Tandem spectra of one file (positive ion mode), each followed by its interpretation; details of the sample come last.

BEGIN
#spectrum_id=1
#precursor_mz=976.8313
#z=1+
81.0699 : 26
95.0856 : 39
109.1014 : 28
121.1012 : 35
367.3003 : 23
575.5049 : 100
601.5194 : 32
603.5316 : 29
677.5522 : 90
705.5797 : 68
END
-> Lipid: TG 60:8 (C63H106O6, [M+NH4]+). Sum composition; the individual chains are not resolved. It comes off at 850 s. Collision energy 22.5.
Peaks: 81.0699 = C6H9+; 95.0856 = C7H11+; 109.1014 = C8H13+; 121.1012 = C9H13+; 367.3003 = C26H39O+; 575.5049 = C37H67O4+; 601.5194 = C39H69O4+; 603.5316 = C39H71O4+; 677.5522 = C45H73O4+; 705.5797 = C47H77O4+

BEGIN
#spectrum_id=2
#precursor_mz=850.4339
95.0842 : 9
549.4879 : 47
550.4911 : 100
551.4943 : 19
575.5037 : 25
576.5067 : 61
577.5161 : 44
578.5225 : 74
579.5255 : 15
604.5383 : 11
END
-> Unassigned. It comes off at 856 s. Collision energy 22.5.

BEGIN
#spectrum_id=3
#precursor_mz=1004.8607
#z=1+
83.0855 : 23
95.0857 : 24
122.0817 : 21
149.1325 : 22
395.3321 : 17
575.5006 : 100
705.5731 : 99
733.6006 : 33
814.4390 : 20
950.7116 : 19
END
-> Ion formula C65H114NO6+; adduct and structure open. Likely class: Glycerolipids. (p = 1.00). It comes off at 868 s. Collision energy 22.5.
Peaks: 83.0855 = C6H11+; 95.0857 = C7H11+; 149.1325 = C11H17+; 395.3321 = C28H43O+; 575.5006 = C37H67O4+; 705.5731 = C46H75NO4+•; 733.6006 = C48H79NO4+•

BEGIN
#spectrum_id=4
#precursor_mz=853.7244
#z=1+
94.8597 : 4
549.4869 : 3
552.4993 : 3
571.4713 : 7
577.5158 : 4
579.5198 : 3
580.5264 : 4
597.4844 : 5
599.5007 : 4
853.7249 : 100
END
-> Ion C53H98NaO6+, likely [M+Na]+ of C53H98O6; structure open. Likely class: Glycerolipids. (p = 0.93). It comes off at 857 s. Collision energy 22.5.
Peaks: 597.4844 = C37H66NaO4+; 853.7249 = precursor

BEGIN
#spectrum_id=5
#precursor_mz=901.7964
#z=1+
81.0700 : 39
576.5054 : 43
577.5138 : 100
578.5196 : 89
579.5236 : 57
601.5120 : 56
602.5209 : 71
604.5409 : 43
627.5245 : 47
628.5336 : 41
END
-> Ion formula C56H105N2O6+; adduct and structure open. Another ion of the same compound would help confirm this. (p = 0.93). It comes off at 849 s. Collision energy 22.5.
Peaks: 81.0700 = C6H9+; 577.5138 = C32H69N2O6+; 601.5120 = C34H69N2O6+; 627.5245 = C40H69NO4+•; 628.5336 = C40H70NO4+

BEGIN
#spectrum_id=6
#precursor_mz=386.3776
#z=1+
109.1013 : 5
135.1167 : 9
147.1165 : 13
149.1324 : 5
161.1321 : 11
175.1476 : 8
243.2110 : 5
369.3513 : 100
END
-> Ion formula C27H48N+; adduct and structure open. Likely class: Steroids and steroid derivatives. (p = 1.00). It comes off at 860 s. Collision energy 22.5.
Peaks: 109.1013 = C8H13+; 135.1167 = C10H15+; 147.1165 = C11H15+; 149.1324 = C11H17+; 161.1321 = C12H17+; 175.1476 = C13H19+; 243.2110 = C18H27+ (C9H21N lost); 369.3513 = C27H45+ (NH3 lost)

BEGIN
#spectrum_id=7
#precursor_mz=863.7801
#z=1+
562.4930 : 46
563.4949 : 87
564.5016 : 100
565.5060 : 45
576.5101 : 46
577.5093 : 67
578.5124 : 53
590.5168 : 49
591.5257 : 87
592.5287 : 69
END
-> Ion formula C53H103N2O6+; adduct and structure open. Another ion of the same compound would help confirm this. (p = 0.98). It comes off at 846 s. Collision energy 22.5.
Peaks: 564.5016 = C35H66NO4+; 577.5093 = C36H67NO4+•; 578.5124 = C36H68NO4+; 590.5168 = C37H68NO4+; 591.5257 = C37H69NO4+•; 592.5287 = C37H70NO4+

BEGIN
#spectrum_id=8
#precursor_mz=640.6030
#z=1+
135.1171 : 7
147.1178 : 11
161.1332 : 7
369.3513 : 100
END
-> Level 3: CE 16:1 | C43H74O2 | [M+NH4]+. Double-bond position and branching are not determined. It comes off at 858 s. Collision energy 22.5.
Peaks: 135.1171 = C10H15+; 147.1178 = C11H15+; 161.1332 = C12H17+; 369.3513 = C27H45+

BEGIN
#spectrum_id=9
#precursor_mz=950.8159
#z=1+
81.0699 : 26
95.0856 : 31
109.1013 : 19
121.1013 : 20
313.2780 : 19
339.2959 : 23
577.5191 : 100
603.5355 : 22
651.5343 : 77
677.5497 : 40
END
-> Lipid: TG 58:7 (C61H104O6, [M+NH4]+). It comes off at 852 s. Collision energy 22.5.
Peaks: 81.0699 = C6H9+; 95.0856 = C7H11+; 109.1013 = C8H13+; 121.1013 = C9H13+; 313.2780 = C22H35N+•; 577.5191 = C37H69O4+; 603.5355 = C39H71O4+; 651.5343 = C43H71O4+; 677.5497 = C45H73O4+

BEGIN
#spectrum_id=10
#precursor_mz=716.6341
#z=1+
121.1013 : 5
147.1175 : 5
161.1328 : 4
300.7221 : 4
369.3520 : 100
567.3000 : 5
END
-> CE 22:5, C49H78O2, [M+NH4]+; cholesteryl ester by its class-specific fragments. It comes off at 849 s. Collision energy 22.5.
Peaks: 121.1013 = C9H13+; 147.1175 = C11H15+; 161.1328 = C12H17+; 369.3520 = C27H45+

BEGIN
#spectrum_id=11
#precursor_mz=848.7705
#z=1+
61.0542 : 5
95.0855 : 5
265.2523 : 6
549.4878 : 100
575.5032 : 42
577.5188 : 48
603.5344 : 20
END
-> Level 3: TG 50:2 | C53H98O6 | [M+NH4]+. It comes off at 852 s. Collision energy 22.5.
Peaks: 95.0855 = C7H11+; 265.2523 = C18H33O+; 549.4878 = C35H65O4+; 575.5032 = C37H67O4+; 577.5188 = C37H69O4+; 603.5344 = C39H71O4+

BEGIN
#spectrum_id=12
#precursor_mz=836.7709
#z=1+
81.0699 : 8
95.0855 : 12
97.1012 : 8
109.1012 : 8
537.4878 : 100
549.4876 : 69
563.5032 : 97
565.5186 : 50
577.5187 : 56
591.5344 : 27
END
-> triacylglycerol; TG 49:1; C52H98O6; [M+NH4]+. Only the total of carbons and double bonds is known. It comes off at 862 s. Collision energy 22.5.
Peaks: 81.0699 = C6H9+; 95.0855 = C7H11+; 97.1012 = C7H13+; 109.1012 = C8H13+; 537.4878 = C34H65O4+; 549.4876 = C35H65O4+; 563.5032 = C36H67O4+; 565.5186 = C36H69O4+; 577.5187 = C37H69O4+; 591.5344 = C38H71O4+

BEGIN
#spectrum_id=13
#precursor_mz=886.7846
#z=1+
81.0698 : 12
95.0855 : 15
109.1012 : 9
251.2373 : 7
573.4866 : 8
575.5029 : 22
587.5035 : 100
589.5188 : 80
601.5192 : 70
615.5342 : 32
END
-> Lipid: TG 53:4 (C56H100O6, [M+NH4]+). It comes off at 845 s. Collision energy 22.5.
Peaks: 81.0698 = C6H9+; 95.0855 = C7H11+; 109.1012 = C8H13+; 251.2373 = C17H31O+; 573.4866 = C37H65O4+; 575.5029 = C37H67O4+; 587.5035 = C38H67O4+; 589.5188 = C38H69O4+; 601.5192 = C39H69O4+; 615.5342 = C40H71O4+

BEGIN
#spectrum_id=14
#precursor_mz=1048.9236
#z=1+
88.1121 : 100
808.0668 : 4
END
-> Unassigned. It comes off at 867 s. Collision energy 22.5.

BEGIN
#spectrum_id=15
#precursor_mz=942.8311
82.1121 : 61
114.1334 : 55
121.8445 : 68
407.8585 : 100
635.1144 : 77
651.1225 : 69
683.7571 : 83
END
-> No annotation. It comes off at 858 s. Collision energy 22.5.

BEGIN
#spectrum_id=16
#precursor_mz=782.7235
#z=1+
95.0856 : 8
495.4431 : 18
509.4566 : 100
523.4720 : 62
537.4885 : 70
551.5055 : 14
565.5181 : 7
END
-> Level 3: TG 45:0 | C48H92O6 | [M+NH4]+. Sum composition; the individual chains are not resolved. It comes off at 843 s. Collision energy 22.5.
Peaks: 95.0856 = C7H11+; 495.4431 = C31H59O4+; 509.4566 = C32H61O4+; 523.4720 = C33H63O4+; 537.4885 = C34H65O4+; 551.5055 = C35H67O4+; 565.5181 = C36H69O4+

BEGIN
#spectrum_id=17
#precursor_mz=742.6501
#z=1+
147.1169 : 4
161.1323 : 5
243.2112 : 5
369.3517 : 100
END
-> Level 3: CE 24:6 | C51H80O2 | [M+NH4]+. Double-bond position and branching are not determined. It comes off at 855 s. Collision energy 22.5.
Peaks: 147.1169 = C11H15+; 161.1323 = C12H17+; 243.2112 = C18H27+; 369.3517 = C27H45+

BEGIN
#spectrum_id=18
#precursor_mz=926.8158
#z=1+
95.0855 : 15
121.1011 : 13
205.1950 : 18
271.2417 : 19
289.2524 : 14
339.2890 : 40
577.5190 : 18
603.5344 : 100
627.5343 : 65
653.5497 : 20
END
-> [M+NH4]+ of TG 56:5, C59H104O6 (rule-based lipid annotation). It comes off at 867 s. Collision energy 22.5.
Peaks: 95.0855 = C7H11+; 121.1011 = C9H13+; 205.1950 = C15H25+; 271.2417 = C20H31+; 289.2524 = C20H33O+; 339.2890 = C21H39O3+; 577.5190 = C37H69O4+; 603.5344 = C39H71O4+; 627.5343 = C41H71O4+; 653.5497 = C43H73O4+

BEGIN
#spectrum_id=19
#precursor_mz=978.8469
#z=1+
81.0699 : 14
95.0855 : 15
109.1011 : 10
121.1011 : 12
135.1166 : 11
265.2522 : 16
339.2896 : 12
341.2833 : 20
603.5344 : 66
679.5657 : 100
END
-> Level 3: TG 60:7 | C63H108O6 | [M+NH4]+. Sum composition; the individual chains are not resolved. It comes off at 867 s. Collision energy 22.5.
Peaks: 81.0699 = C6H9+; 95.0855 = C7H11+; 109.1011 = C8H13+; 121.1011 = C9H13+; 135.1166 = C10H15+; 265.2522 = C18H33O+; 339.2896 = C21H39O3+; 341.2833 = C24H37O+; 603.5344 = C39H71O4+; 679.5657 = C45H75O4+

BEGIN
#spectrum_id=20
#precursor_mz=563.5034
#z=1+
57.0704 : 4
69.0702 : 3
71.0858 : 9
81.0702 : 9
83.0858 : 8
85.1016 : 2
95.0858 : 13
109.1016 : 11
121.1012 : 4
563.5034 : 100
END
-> Ion formula C36H67O4+; adduct and structure open. Likely class: Glycerolipids. (p = 0.99). It comes off at 865 s. Collision energy 22.5.
Peaks: 57.0704 = C4H9+; 69.0702 = C5H9+; 71.0858 = C5H11+; 81.0702 = C6H9+; 83.0858 = C6H11+; 85.1016 = C6H13+; 95.0858 = C7H11+; 109.1016 = C8H13+; 121.1012 = C9H13+; 563.5034 = precursor

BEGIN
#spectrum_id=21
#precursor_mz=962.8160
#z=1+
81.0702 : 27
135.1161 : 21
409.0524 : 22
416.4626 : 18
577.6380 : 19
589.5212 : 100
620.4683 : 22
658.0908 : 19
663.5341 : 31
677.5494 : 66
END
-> Ion formula C62H108NO6+; adduct and structure open. Likely class: Glycerolipids. (p = 1.00). It comes off at 842 s. Collision energy 22.5.
Peaks: 81.0702 = C6H9+; 135.1161 = C10H15+; 589.5212 = C38H69O4+; 620.4683 = C40H62NO4+; 663.5341 = C44H71O4+; 677.5494 = C45H73O4+

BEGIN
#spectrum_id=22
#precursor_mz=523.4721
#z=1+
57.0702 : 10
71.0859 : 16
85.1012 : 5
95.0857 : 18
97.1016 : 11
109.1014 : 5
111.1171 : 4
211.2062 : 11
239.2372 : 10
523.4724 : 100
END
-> Ion formula C33H63O4+; adduct and structure open. Likely class: Glycerolipids. (p = 1.00). It comes off at 852 s. Collision energy 22.5.
Peaks: 57.0702 = C4H9+; 71.0859 = C5H11+; 85.1012 = C6H13+; 95.0857 = C7H11+; 97.1016 = C7H13+; 109.1014 = C8H13+; 111.1171 = C8H15+; 211.2062 = C14H27O+; 239.2372 = C16H31O+; 523.4724 = precursor

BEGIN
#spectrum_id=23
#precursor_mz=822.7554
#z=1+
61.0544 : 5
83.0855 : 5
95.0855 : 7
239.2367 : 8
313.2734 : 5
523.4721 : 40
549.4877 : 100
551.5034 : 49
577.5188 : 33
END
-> triacylglycerol; TG 48:1; C51H96O6; [M+NH4]+. It comes off at 857 s. Collision energy 22.5.
Peaks: 83.0855 = C6H11+; 95.0855 = C7H11+; 239.2367 = C16H31O+; 313.2734 = C19H37O3+; 523.4721 = C33H63O4+; 549.4877 = C35H65O4+; 551.5034 = C35H67O4+; 577.5188 = C37H69O4+

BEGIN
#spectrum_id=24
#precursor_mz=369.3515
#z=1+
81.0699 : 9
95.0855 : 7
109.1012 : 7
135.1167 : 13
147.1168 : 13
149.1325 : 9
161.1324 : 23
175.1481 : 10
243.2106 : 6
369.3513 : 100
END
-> Ion formula C27H45+; adduct and structure open. Likely class: Steroids and steroid derivatives. Possibly formed in the source. (p = 1.00). It comes off at 858 s. Collision energy 22.5.
Peaks: 81.0699 = C6H9+; 95.0855 = C7H11+; 109.1012 = C8H13+; 135.1167 = C10H15+; 147.1168 = C11H15+; 149.1325 = C11H17+; 161.1324 = C12H17+; 175.1481 = C13H19+ (C14H26 lost); 243.2106 = C18H27+ (C9H18 lost); 369.3513 = precursor

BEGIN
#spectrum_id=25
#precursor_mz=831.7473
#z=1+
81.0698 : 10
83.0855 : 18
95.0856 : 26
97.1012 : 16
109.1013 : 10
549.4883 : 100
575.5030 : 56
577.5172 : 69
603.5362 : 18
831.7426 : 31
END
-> Ion C53H99O6+, likely [M+H]+ of C53H98O6; structure open. Likely class: Glycerolipids. (p = 0.95). It comes off at 854 s. Collision energy 22.5.
Peaks: 81.0698 = C6H9+; 83.0855 = C6H11+; 95.0856 = C7H11+; 97.1012 = C7H13+; 109.1013 = C8H13+; 549.4883 = C35H65O4+; 575.5030 = C37H67O4+; 577.5172 = C37H69O4+; 603.5362 = C39H71O4+; 831.7426 = precursor

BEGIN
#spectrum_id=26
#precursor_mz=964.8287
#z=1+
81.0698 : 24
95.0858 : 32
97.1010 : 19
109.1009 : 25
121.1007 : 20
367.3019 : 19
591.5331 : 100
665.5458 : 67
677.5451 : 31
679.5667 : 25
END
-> Lipid: TG 59:7 (C62H106O6, [M+NH4]+). Sum composition; the individual chains are not resolved. It comes off at 861 s. Collision energy 22.5.
Peaks: 81.0698 = C6H9+; 95.0858 = C7H11+; 97.1010 = C7H13+; 109.1009 = C8H13+; 121.1007 = C9H13+; 591.5331 = C38H71O4+; 679.5667 = C45H75O4+

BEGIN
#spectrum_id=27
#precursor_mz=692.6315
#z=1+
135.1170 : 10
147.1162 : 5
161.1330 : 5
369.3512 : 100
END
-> Fragments are those of a cholesteryl ester. Mass fits CE 20:3, C47H78O2, as [M+NH4]+. Double-bond position and branching are not determined. It comes off at 860 s. Collision energy 22.5.
Peaks: 135.1170 = C10H15+; 147.1162 = C11H15+; 161.1330 = C12H17+; 369.3512 = C27H45+

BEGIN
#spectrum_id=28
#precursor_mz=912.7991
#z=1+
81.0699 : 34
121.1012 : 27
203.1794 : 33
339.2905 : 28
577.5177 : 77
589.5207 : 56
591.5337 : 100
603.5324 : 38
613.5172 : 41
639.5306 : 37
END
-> triacylglycerol; TG 55:5; C58H102O6; [M+NH4]+. It comes off at 863 s. Collision energy 22.5.
Peaks: 81.0699 = C6H9+; 121.1012 = C9H13+; 203.1794 = C15H23+; 339.2905 = C21H39O3+; 577.5177 = C37H69O4+; 589.5207 = C38H69O4+; 591.5337 = C38H71O4+; 603.5324 = C39H71O4+; 613.5172 = C40H69O4+; 639.5306 = C42H71O4+

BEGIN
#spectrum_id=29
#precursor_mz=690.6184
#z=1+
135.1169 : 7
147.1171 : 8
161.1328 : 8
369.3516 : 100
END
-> Level 3: CE 20:4 | C47H76O2 | [M+NH4]+. Double-bond position and branching are not determined. It comes off at 847 s. Collision energy 22.5.
Peaks: 135.1169 = C10H15+; 147.1171 = C11H15+; 161.1328 = C12H17+; 369.3516 = C27H45+

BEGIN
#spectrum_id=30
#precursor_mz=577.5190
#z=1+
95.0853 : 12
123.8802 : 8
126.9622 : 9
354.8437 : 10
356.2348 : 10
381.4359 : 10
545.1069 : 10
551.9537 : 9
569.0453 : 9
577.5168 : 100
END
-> Unknown. It comes off at 847 s. Collision energy 22.5.

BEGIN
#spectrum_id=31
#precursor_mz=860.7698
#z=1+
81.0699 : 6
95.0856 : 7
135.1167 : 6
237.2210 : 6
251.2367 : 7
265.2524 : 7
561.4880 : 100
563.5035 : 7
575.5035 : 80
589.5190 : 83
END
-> Level 3: TG 51:3 | C54H98O6 | [M+NH4]+. It comes off at 843 s. Collision energy 22.5.
Peaks: 81.0699 = C6H9+; 95.0856 = C7H11+; 135.1167 = C10H15+; 237.2210 = C16H29O+; 251.2367 = C17H31O+; 265.2524 = C18H33O+; 561.4880 = C36H65O4+; 563.5035 = C36H67O4+; 575.5035 = C37H67O4+; 589.5190 = C38H69O4+

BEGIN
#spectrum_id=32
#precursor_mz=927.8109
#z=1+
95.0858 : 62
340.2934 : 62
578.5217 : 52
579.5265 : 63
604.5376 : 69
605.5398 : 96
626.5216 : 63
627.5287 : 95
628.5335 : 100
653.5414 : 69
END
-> Ion formula C58H107N2O6+; adduct and structure open. Another ion of the same compound would help confirm this. (p = 0.97). It comes off at 849 s. Collision energy 22.5.
Peaks: 95.0858 = C7H11+; 579.5265 = C39H67N2O+; 605.5398 = C38H71NO4+•; 627.5287 = C36H71N2O6+; 628.5335 = C40H70NO4+; 653.5414 = C42H71NO4+•

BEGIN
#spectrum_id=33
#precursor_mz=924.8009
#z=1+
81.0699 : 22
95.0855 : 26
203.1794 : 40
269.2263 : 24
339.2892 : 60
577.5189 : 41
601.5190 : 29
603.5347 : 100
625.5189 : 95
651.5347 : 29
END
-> Lipid: TG 56:6 (C59H102O6, [M+NH4]+). Sum composition; the individual chains are not resolved. It comes off at 850 s. Collision energy 22.5.
Peaks: 81.0699 = C6H9+; 95.0855 = C7H11+; 203.1794 = C15H23+; 269.2263 = C20H29+; 339.2892 = C21H39O3+; 577.5189 = C37H69O4+; 601.5190 = C39H69O4+; 603.5347 = C39H71O4+; 625.5189 = C41H69O4+; 651.5347 = C43H71O4+

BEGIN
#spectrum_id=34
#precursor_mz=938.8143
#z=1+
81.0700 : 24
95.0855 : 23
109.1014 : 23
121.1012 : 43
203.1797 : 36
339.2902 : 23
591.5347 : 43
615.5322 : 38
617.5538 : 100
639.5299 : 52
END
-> Ion formula C60H108NO6+; adduct and structure open. (p = 0.92). It comes off at 862 s. Collision energy 22.5.
Peaks: 81.0700 = C6H9+; 95.0855 = C7H11+; 109.1014 = C8H13+; 121.1012 = C9H13+; 203.1797 = C15H23+; 339.2902 = C21H39O3+; 591.5347 = C38H71O4+; 615.5322 = C40H71O4+

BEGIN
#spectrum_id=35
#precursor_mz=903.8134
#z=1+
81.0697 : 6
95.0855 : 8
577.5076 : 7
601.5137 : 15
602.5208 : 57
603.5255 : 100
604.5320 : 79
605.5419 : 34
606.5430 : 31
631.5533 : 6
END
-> Ion formula C56H107N2O6+; adduct and structure open. Another ion of the same compound would help confirm this. (p = 0.97). It comes off at 855 s. Collision energy 22.5.
Peaks: 81.0697 = C6H9+; 95.0855 = C7H11+; 601.5137 = C34H69N2O6+; 603.5255 = C38H69NO4+•; 604.5320 = C38H70NO4+; 606.5430 = C38H72NO4+

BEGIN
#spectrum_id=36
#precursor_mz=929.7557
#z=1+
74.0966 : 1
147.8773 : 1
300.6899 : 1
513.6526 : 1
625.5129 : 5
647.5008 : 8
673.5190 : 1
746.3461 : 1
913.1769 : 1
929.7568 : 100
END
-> Tentative composition C59H102NaO6+. It comes off at 850 s. Collision energy 22.5.
Peaks: 625.5129 = C39H70NaO4+; 673.5190 = C43H70NaO4+; 929.7568 = precursor

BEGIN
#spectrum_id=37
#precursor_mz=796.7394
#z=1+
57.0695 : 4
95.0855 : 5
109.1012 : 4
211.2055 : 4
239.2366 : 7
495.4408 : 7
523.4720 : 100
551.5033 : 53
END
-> Level 3: TG 46:0 | C49H94O6 | [M+NH4]+. It comes off at 855 s. Collision energy 22.5.
Peaks: 57.0695 = C4H9+; 95.0855 = C7H11+; 109.1012 = C8H13+; 211.2055 = C14H27O+; 239.2366 = C16H31O+; 495.4408 = C31H59O4+; 523.4720 = C33H63O4+; 551.5033 = C35H67O4+

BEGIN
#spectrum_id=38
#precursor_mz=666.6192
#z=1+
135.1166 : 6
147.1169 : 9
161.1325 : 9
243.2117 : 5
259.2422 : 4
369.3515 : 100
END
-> Level 3: CE 18:2 | C45H76O2 | [M+NH4]+. Double-bond position and branching are not determined. It comes off at 861 s. Collision energy 22.5.
Peaks: 135.1166 = C10H15+; 147.1169 = C11H15+; 161.1325 = C12H17+; 243.2117 = C18H27+; 259.2422 = C19H31+; 369.3515 = C27H45+

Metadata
Organism or sample type: Homo sapiens
Instrument: Thermo Q Exactive Orbitrap
Study design: Monophasic lipid extraction was characterised in HepG2 cancer cells. Cells were treated with a desaturase inhibitor for 24 h and compared with untreated controls to see changes in lipid families.
Method: Reversed phase; Acquity CSH C18 (100 x 2.1mm, 1.7um)
Material: HepG2 cells
Strain: HepG2
Treatment: untreated control
Time: 24 h
Title: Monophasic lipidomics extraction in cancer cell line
